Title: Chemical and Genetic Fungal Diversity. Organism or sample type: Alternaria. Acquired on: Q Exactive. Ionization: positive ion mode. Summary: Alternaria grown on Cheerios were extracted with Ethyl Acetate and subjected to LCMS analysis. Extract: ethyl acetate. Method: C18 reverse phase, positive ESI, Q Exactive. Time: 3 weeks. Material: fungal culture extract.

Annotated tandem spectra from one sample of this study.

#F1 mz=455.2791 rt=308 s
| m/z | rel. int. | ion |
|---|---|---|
| 71.0855 | 301 | C5H11+ |
| 81.0697 | 391 | C6H9+ |
| 83.0853 | 264 | C6H11+ |
| 93.0696 | 255 | C7H9+ |
| 95.0853 | 343 | C7H11+ |
| 107.0853 | 322 | C8H11+ |
| 109.1010 | 338 | C8H13+ |
| 111.0802 | 292 | C7H11O+ |
| 121.1008 | 297 | C9H13+ |
| 123.1165 | 335 | C9H15+ |
| 173.0956 | 283 | C12H13O+ |
| 203.1059 | 272 | C13H15O2+ |
| 219.1008 | 355 | C13H15O3+ |
| 311.1993 | 368 | C21H27O2+ (loss of C7H12O3) |
| 410.1936 | 252 |  |
| 419.2578 | 267 | C28H35O3+ (loss of 2 H2O) |
| 437.2685 | 642 | C28H37O4+ (loss of H2O) |
| 455.2794 | 999 | C28H39O5+ (precursor) |
Assignment: Ion formula C28H39O5+; adduct and structure open. (p = 0.98)

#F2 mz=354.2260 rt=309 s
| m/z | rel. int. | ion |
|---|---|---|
| 67.0542 | 31 |  |
| 81.0697 | 39 |  |
| 86.0962 | 79 | C5H12N+ |
| 93.0697 | 41 | C7H9+ |
| 95.0853 | 51 | C7H11+ |
| 107.0853 | 33 |  |
| 109.1009 | 34 |  |
| 121.1009 | 49 | C9H13+ |
| 139.1115 | 32 |  |
| 156.1015 | 335 | C8H14NO2+ (loss of C11H18O3) |
| 168.1015 | 284 | C9H14NO2+ (loss of C10H18O3) |
| 182.1171 | 126 | C10H16NO2+ (loss of C9H16O3) |
| 250.1795 | 312 | C15H24NO2+ (loss of C4H8O3) |
| 266.2109 | 200 | C16H28NO2+ (loss of C3H4O3) |
| 276.1950 | 75 | C17H26NO2+ (loss of C2H6O3) |
| 294.2054 | 999 | C17H28NO3+ (loss of C2H4O2) |
| 295.2083 | 120 |  |
| 354.2299 | 44 | C19H32NO5+ (precursor) |
Assignment: Ion C19H32NO5+, likely [M+H]+ of C19H31NO5; structure open. (p = 0.94)

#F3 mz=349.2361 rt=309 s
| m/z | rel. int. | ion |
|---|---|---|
| 81.0697 | 83 | C6H9+ |
| 95.0489 | 63 | C6H7O+ |
| 95.0853 | 95 | C7H11+ |
| 107.0853 | 57 | C8H11+ |
| 109.1009 | 180 | C8H13+ |
| 113.0594 | 999 | C6H9O2+ |
| 114.0628 | 104 |  |
| 121.1009 | 72 | C9H13+ |
| 123.0436 | 63 | C7H7O2+ |
| 135.1166 | 62 | C10H15+ |
| 141.0543 | 77 | C7H9O3+ |
| 161.1321 | 58 | C12H17+ (loss of C9H16O4) |
| 191.1789 | 63 | C14H23+ (loss of C7H10O4) |
| 208.1328 | 62 |  |
| 313.2153 | 85 | C21H29O2+ (loss of 2 H2O) |
| 317.0796 | 142 |  |
| 331.2263 | 117 | C21H31O3+ (loss of H2O) |
| 349.2368 | 58 | C21H33O4+ (precursor) |
Assignment: Ion formula C21H33O4+; adduct and structure open. (p = 1.00)

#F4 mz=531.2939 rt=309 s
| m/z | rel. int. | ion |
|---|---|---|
| 67.0541 | 154 | C5H7+ |
| 85.0646 | 409 | C5H9O+ |
| 95.0489 | 228 | C6H7O+ |
| 97.0646 | 165 | C6H9O+ |
| 109.0645 | 199 | C7H9O+ |
| 113.0593 | 427 | C6H9O2+ |
| 121.0645 | 204 | C8H9O+ |
| 123.0800 | 286 | C8H11O+ |
| 145.1008 | 155 | C11H13+ |
| 267.1735 | 638 | C19H23O+ |
| 297.2202 | 436 | C21H29O+ |
| 323.1961 | 231 |  |
| 351.2302 | 195 | C24H31O2+ (loss of C6H12O6) |
| 391.2616 | 238 | C27H35O2+ (loss of C3H8O6) |
| 409.2721 | 613 | C27H37O3+ (loss of C3H6O5) |
| 455.2417 | 247 | C27H35O6+ (loss of C3H8O2) |
| 513.2831 | 436 | C30H41O7+ (loss of H2O) |
| 531.2923 | 999 | C30H43O8+ (precursor) |
Assignment: Ion formula C30H43O8+; adduct and structure open. (p = 0.98)

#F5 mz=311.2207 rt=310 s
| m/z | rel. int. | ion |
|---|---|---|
| 67.0542 | 382 | C5H7+ |
| 71.0854 | 526 | C5H11+ |
| 81.0697 | 617 | C6H9+ |
| 83.0853 | 463 | C6H11+ |
| 93.0697 | 389 | C7H9+ |
| 95.0853 | 468 | C7H11+ |
| 99.0802 | 622 | C6H11O+ |
| 107.0853 | 342 | C8H11+ |
| 121.1008 | 270 | C9H13+ (loss of C9H18O4) |
| 133.1009 | 448 | C10H13+ (loss of C8H18O4) |
| 135.1165 | 306 | C10H15+ (loss of C8H16O4) |
| 149.0958 | 269 | C10H13O+ (loss of C8H18O3) |
| 159.1163 | 363 | C12H15+ (loss of C6H16O4) |
| 177.1271 | 315 | C12H17O+ (loss of C6H14O3) |
| 205.1218 | 745 |  |
| 227.1788 | 337 | C17H23+ (loss of CH8O4) |
| 275.1997 | 999 | C18H27O2+ (loss of 2 H2O) |
| 293.2112 | 866 | C18H29O3+ (loss of H2O) |
Assignment: Ion formula C18H31O4+; adduct and structure open. (p = 1.00)
